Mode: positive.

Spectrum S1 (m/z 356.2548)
69.070 8 C5H9+
84.081 4
86.096 13 C5H12N+
98.096 20 C6H12N+
154.159 54 C10H20N+
197.165 17 C11H21N2O+
211.181 22 C12H23N2O+
239.175 26 C13H23N2O2+
243.170 100 C12H23N2O3+
356.255 65 C18H34N3O4+ (precursor)
What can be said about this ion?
Ion C18H34N3O4+, likely [M+H]+ of C18H33N3O4; structure open. Class: Carboxylic acids and derivatives. Estimated probability 0.80. It comes off at 9.1 min.

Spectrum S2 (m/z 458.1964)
70.065 51 C4H8N+
183.149 4
202.053 3
229.155 100 C11H21N2O3+
327.101 3
Annotation?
Ion C20H32N3O7S+, likely [M+H]+ of C20H31N3O7S; structure open. Class: Carboxylic acids and derivatives. Estimated probability 0.97. It comes off at 9.3 min.

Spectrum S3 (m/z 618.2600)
167.081 15 C8H11N2O2+
195.076 13 C9H11N2O3+
217.134 100 C13H17N2O+
245.128 32 C14H17N2O2+
259.075 24
356.127 14 C15H22N3O5S+
360.192 47
475.201 55 C23H31N4O5S+
503.196 84 C24H31N4O6S+
618.259 14 C29H40N5O8S+ (precursor)
Annotation?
Ion C29H40N5O8S+, likely [M+H]+ of C29H39N5O8S; structure open. Class: Polypeptides. Estimated probability 0.95. It comes off at 9.3 min.
Possible structures for C29H39N5O8S [M+H]+ (probability): CS(=O)CCC(NC(=O)C1CCC(=O)N1)C(=O)N1CCCC1C(=O)NC(Cc1ccccc1)C(=O)N1CCCC1C(=O)O (in silico), p=0.12; not listed, p=0.88

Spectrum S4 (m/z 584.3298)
84.044 17 C4H6NO+
86.096 100 C5H12N+
102.055 30 C4H8NO2+
197.128 46 C10H17N2O2+
225.123 26 C11H17N2O3+
231.170 28 C11H23N2O3+
354.166 66 C16H24N3O6+
439.255 61 C21H35N4O6+
467.250 84 C22H35N4O7+
584.329 8 C27H46N5O9+ (precursor)
What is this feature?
Ion C27H46N5O9+, likely [M+H]+ of C27H45N5O9; structure open. Class: Polypeptides. Estimated probability 0.92. It comes off at 9.3 min.

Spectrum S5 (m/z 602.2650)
116.071 47 C5H10NO2+
217.134 100 C13H17N2O+
218.137 70
245.129 43 C14H17N2O2+
340.133 40 C15H22N3O4S+
341.136 43
360.192 43 C19H26N3O4+
361.195 75
460.210 70
488.205 76 C27H28N4O5+•
What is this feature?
Ion C29H40N5O7S+, likely [M+H]+ of C29H39N5O7S; structure open. Estimated probability 0.97. It comes off at 9.3 min.
Possible structures for C29H39N5O7S [M+H]+ (probability): CSCCC(NC(=O)C1CCC(=O)N1)C(=O)N1CCCC1C(=O)NC(Cc1ccccc1)C(=O)N1CCCC1C(=O)O (in silico), p=0.16; not listed, p=0.84

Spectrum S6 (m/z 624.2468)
138.053 1 C5H9NNaO2+
283.072 1
285.121 1 C14H18N2NaO3+
377.182 2
380.125 3
382.174 2
481.188 5 C23H30N4NaO4S+
509.183 1 C24H30N4NaO5S+
527.194 14
624.246 100 C29H39N5NaO7S+ (precursor)
Which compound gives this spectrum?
Ion C29H39N5NaO7S+, likely [M+Na]+ of C29H39N5O7S; structure open. Class: Polypeptides. Estimated probability 0.99. It comes off at 9.3 min.
Possible structures for C29H39N5O7S [M+Na]+ (probability): CSCCC(NC(=O)C1CCC(=O)N1)C(=O)N1CCCC1C(=O)NC(Cc1ccccc1)C(=O)N1CCCC1C(=O)O (in silico), p=0.12; not listed, p=0.88

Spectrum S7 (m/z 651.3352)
125.071 5 C6H9N2O+
167.082 9 C8H11N2O2+
184.108 6 C8H14N3O2+
195.076 6 C9H11N2O3+
212.103 40 C9H14N3O3+
229.155 96 C11H21N2O3+
309.144 9 C15H21N2O5+
423.224 8 C20H31N4O6+
440.250 100 C20H34N5O6+
634.308 6 C30H44N5O10+ (loss of NH3)
Annotation?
Ion C30H47N6O10+, likely [M+H]+ of C30H46N6O10; structure open. Estimated probability 0.97. It comes off at 9.4 min.

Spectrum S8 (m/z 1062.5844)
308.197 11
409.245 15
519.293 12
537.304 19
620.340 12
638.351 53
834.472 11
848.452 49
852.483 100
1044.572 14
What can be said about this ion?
Not annotated. It comes off at 9.5 min.

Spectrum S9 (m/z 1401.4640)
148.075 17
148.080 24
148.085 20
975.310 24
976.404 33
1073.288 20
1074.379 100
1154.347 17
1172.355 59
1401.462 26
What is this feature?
Unknown. It comes off at 9.7 min.

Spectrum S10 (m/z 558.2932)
148.076 5
148.082 5
148.087 4
155.081 5 C7H11N2O2+
183.076 24 C8H11N2O3+
229.155 100 C11H21N2O3+
302.150 15 C16H20N3O3+
330.145 14 C17H20N3O4+
427.198 5 C22H27N4O5+
Identity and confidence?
Ion C28H40N5O7+, likely [M+H]+ of C28H39N5O7; structure open. Class: Polypeptides. Estimated probability 0.96. It comes off at 9.8 min.
Possible structures for C28H39N5O7 [M+H]+ (probability): CCC(C)C(NC(=O)C1CCCN1C(=O)C(Cc1ccccc1)NC(=O)C(C)NC(=O)C1CCC(=O)N1)C(=O)O (in silico), p=0.10; CC(C)CC(NC(=O)C1CCCN1C(=O)C(Cc1ccccc1)NC(=O)C(C)NC(=O)C1CCC(=O)N1)C(=O)O (in silico), p=0.06; not listed, p=0.84

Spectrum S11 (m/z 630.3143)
148.077 4
148.081 5
217.134 13 C13H17N2O+
229.155 100 C11H21N2O3+
255.098 28 C11H15N2O5+
374.171 14 C19H24N3O5+
402.166 17 C20H24N3O6+
473.276 7 C25H37N4O5+
499.219 4
630.314 5 C31H44N5O9+ (precursor)
Identity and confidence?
Ion C31H44N5O9+, likely [M+H]+ of C31H43N5O9; structure open. Estimated probability 0.98. It comes off at 9.9 min.

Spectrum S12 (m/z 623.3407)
148.081 6
167.081 5 C8H11N2O2+
212.103 23 C9H14N3O3+
229.155 100 C11H21N2O3+
281.150 14
309.145 11 C15H21N2O5+
395.193 16 C18H27N4O6+
440.251 17 C20H34N5O6+
447.224 5 C22H31N4O6+
606.314 27 C29H44N5O9+ (loss of NH3)
Annotation?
Ion C29H47N6O9+, likely [M+H]+ of C29H46N6O9; structure open. Estimated probability 0.96. It comes off at 9.9 min.

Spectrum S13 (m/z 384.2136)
70.065 100 C4H8N+
148.081 3
215.139 15 C10H19N2O3+
267.134 44 C13H19N2O4+
338.207 6 C17H28N3O4+ (loss of CH2O2)
Which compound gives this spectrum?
Ion C18H30N3O6+, likely [M+H]+ of C18H29N3O6; structure open. Estimated probability 0.96. It comes off at 10.0 min.

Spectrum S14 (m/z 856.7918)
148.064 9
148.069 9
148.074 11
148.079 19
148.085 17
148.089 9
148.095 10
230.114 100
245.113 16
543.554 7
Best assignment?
No annotation. It comes off at 10.1 min.

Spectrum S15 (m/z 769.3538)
299.100 1 C14H16N2NaO4+
301.116 1
366.179 1 C19H25N3NaO3+
398.169 1 C19H25N3NaO5+
412.185 1 C20H27N3NaO5+
509.237 2 C25H34N4NaO6+
511.253 1
626.295 5
672.300 12
769.353 100 C39H50N6NaO9+ (precursor)
Which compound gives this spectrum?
Ion C39H50N6NaO9+, likely [M+Na]+ of C39H50N6O9; structure open. Class: Polypeptides. Estimated probability 0.97. It comes off at 10.2 min.

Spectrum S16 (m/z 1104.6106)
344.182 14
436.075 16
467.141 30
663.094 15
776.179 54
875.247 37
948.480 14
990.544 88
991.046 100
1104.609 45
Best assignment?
Not annotated. It comes off at 10.3 min.

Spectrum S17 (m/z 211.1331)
70.065 7
107.085 6 C8H11+
111.044 12 C6H7O2+
123.080 72 C8H11O+ (loss of C4H8O2)
125.096 14 C8H13O+ (loss of C4H6O2)
151.112 12 C10H15O+ (loss of C2H4O2)
153.091 57 C9H13O2+ (loss of C3H6O)
165.127 9 C11H17O+ (loss of CH2O2)
193.122 7 C12H17O2+ (loss of H2O)
211.133 100 C12H19O3+ (precursor)
Best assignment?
Formula only (level 4): ion C12H19O3+; adduct uncertain. It comes off at 10.7 min.

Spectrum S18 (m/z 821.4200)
155.081 5 C7H11N2O2+
183.149 5 C10H19N2O+
185.092 5 C8H13N2O3+
337.223 8 C17H29N4O3+
365.219 3
429.214 9
457.208 5
577.299 5 C27H41N6O8+
793.425 17 C40H57N8O9+ (loss of CO)
821.419 100 C41H57N8O10+ (precursor)
What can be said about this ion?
Ion C41H57N8O10+, likely [M+H]+ of C41H56N8O10; structure open. Estimated probability 0.97. It comes off at 11.0 min.

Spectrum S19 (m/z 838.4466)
155.081 4
213.087 3
337.223 5 C17H29N4O3+
365.218 3
429.214 6
457.208 5
577.299 4
793.425 12 C40H57N8O9+ (loss of CH3NO)
821.419 100 C41H57N8O10+ (loss of NH3)
What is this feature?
Ion C41H60N9O10+, likely [M+NH4]+ of C41H56N8O10; structure open. Estimated probability 0.93. It comes off at 11.0 min.

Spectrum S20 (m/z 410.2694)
157.101 10 C12H13+
183.117 10 C14H15+
199.148 9 C15H19+
209.132 20 C16H17+
227.143 16 C16H19O+
235.148 20 C18H19+
253.159 16 C18H21O+
317.226 43 C24H29+ (loss of C2H7NO3)
335.237 100 C24H31O+ (loss of C2H5NO2)
410.269 76 C26H36NO3+ (precursor)
What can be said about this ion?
Tentative composition C26H36NO3+. Possibly formed in the source. Estimated probability 0.77. It comes off at 11.1 min.

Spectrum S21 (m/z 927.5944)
209.132 8 C16H17+
227.143 8 C16H19O+
253.159 6 C18H21O+
317.226 17 C24H29+
335.237 60 C24H31O+
353.248 14 C24H33O2+
410.269 28 C26H36NO3+
428.280 42 C26H38NO4+
446.290 100 C26H40NO5+
464.301 84 C26H42NO6+
What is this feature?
The ion is C52H83N2O12+. Class: Steroids and steroid derivatives. Estimated probability 0.97. It comes off at 11.1 min.

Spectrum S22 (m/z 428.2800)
76.039 7 C2H6NO2+
199.148 7 C15H19+
209.132 11 C16H17+
227.143 15 C16H19O+
253.159 7 C18H21O+
317.226 22 C24H29+
335.237 67 C24H31O+ (loss of C2H7NO3)
353.248 23 C24H33O2+ (loss of C2H5NO2)
410.269 36 C26H36NO3+ (loss of H2O)
428.280 100 C26H38NO4+ (precursor)
What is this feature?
The ion is C26H38NO4+. Class: Steroids and steroid derivatives. Possibly formed in the source. Estimated probability 1.00. It comes off at 11.2 min.

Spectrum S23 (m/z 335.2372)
183.117 5 C14H15+
209.132 21 C16H17+
223.148 6 C17H19+
227.143 12 C16H19O+
235.148 13 C18H19+
253.159 7 C18H21O+ (loss of C6H10)
261.164 6 C20H21+ (loss of C4H10O)
291.211 7 C22H27+ (loss of C2H4O)
317.226 32 C24H29+ (loss of H2O)
335.237 100 C24H31O+ (precursor)
Best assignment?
Tentative composition C24H31O+. Possibly formed in the source. Estimated probability 0.85. May be an in-source fragment of S20. It comes off at 11.2 min.

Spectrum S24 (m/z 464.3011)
209.132 17 C16H17+
227.143 21 C16H19O+
235.148 14 C18H19+
253.159 13 C18H21O+
317.226 36 C24H29+
335.237 100 C24H31O+
353.247 25 C24H33O2+
410.269 48 C26H36NO3+ (loss of 3 H2O)
428.279 69 C26H38NO4+ (loss of 2 H2O)
446.290 76 C26H40NO5+ (loss of H2O)
Annotation?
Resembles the [M+H]+ spectrum of glycocholic acid (CC(CCC(=O)NCC(=O)O)C1CCC2C3C(O)CC4CC(O)CCC4(C)C3CC(O)C12C, m/z 466.3163); the precursor differs by -H2. (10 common, 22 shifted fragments) That gives C26H41NO6 ([M+H]+). The formula is firmer than the structure. It comes off at 11.2 min.

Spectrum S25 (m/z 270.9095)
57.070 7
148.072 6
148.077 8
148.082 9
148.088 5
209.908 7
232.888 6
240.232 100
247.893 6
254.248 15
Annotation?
No confident match or formula. It comes off at 11.4 min.

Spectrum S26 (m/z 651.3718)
130.050 3
147.076 11 C5H11N2O3+
148.081 4
148.086 3
227.102 3
244.129 100 C10H18N3O4+
309.181 13 C16H25N2O4+
408.249 3
Best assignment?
Ion C31H51N6O9+, likely [M+H]+ of C31H50N6O9; structure open. Estimated probability 0.91. It comes off at 11.4 min.

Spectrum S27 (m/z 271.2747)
57.070 9 C4H9+
72.081 4
85.101 3
148.077 3
148.083 3
183.174 3
240.232 100 C15H30NO+ (loss of CH5N)
254.248 14 C16H32NO+ (loss of NH3)
271.274 50 C16H35N2O+ (precursor)
Best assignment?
Ion C16H35N2O+, likely [M+H]+ of C16H34N2O; structure open. Estimated probability 0.99. It comes off at 11.4 min.
Possible structures for C16H34N2O [M+H]+ (probability): N-[3-(methylamino)propyl]dodecanamide, CCCCCCCCCCCC(=O)NCCCNC, p=0.30; not listed, p=0.70

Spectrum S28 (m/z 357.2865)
70.065 14 C4H8N+
116.070 6 C5H10NO2+
148.079 5
148.084 5
158.092 13 C6H12N3O2+
175.119 9 C6H15N4O2+
254.211 5 C15H28NO2+
298.238 7 C17H32NO3+ (loss of CH5N3)
340.260 5 C18H34N3O3+ (loss of NH3)
357.286 100 C18H37N4O3+ (precursor)
What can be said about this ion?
Ion C18H37N4O3+, likely [M+H]+ of C18H36N4O3; structure open. Class: Carboxylic acids and derivatives. Estimated probability 0.98. It comes off at 11.4 min.
Possible structures for C18H36N4O3 [M+H]+ (probability): Arg-C12:0, CCCCCCCCCCCC(=O)NC(CCCNC(=N)N)C(=O)O, p=0.13; not listed, p=0.87

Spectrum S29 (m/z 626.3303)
116.071 16 C5H10NO2+
178.061 37 C8H8N3O2+
183.149 64 C10H19N2O+
206.056 61 C9H8N3O3+
211.144 75 C11H19N2O2+
273.134 100 C14H17N4O2+
301.129 92 C15H17N4O3+
326.207 90 C16H28N3O4+
398.182 91 C20H24N5O4+
511.266 45 C26H35N6O5+
Which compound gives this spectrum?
Ion C31H44N7O7+, likely [M+H]+ of C31H43N7O7; structure open. Class: Carboxylic acids and derivatives. Estimated probability 0.94. It comes off at 11.7 min.

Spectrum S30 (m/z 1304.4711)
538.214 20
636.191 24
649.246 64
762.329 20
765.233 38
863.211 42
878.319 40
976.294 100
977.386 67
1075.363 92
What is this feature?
Not annotated. It comes off at 11.7 min.

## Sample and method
Species: Escherichia coli
MS platform: Orbitrap Fusion Lumos
Preparation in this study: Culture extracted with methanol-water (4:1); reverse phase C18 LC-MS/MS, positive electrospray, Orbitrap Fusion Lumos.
Treatment: untreated
Genotype: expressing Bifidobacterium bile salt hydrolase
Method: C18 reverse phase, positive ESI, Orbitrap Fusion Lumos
Strain: BL21(DE3)
Extract: methanol-water (4:1)
Bile acid set: conjugated (TG)
Material: bacterial culture
Title: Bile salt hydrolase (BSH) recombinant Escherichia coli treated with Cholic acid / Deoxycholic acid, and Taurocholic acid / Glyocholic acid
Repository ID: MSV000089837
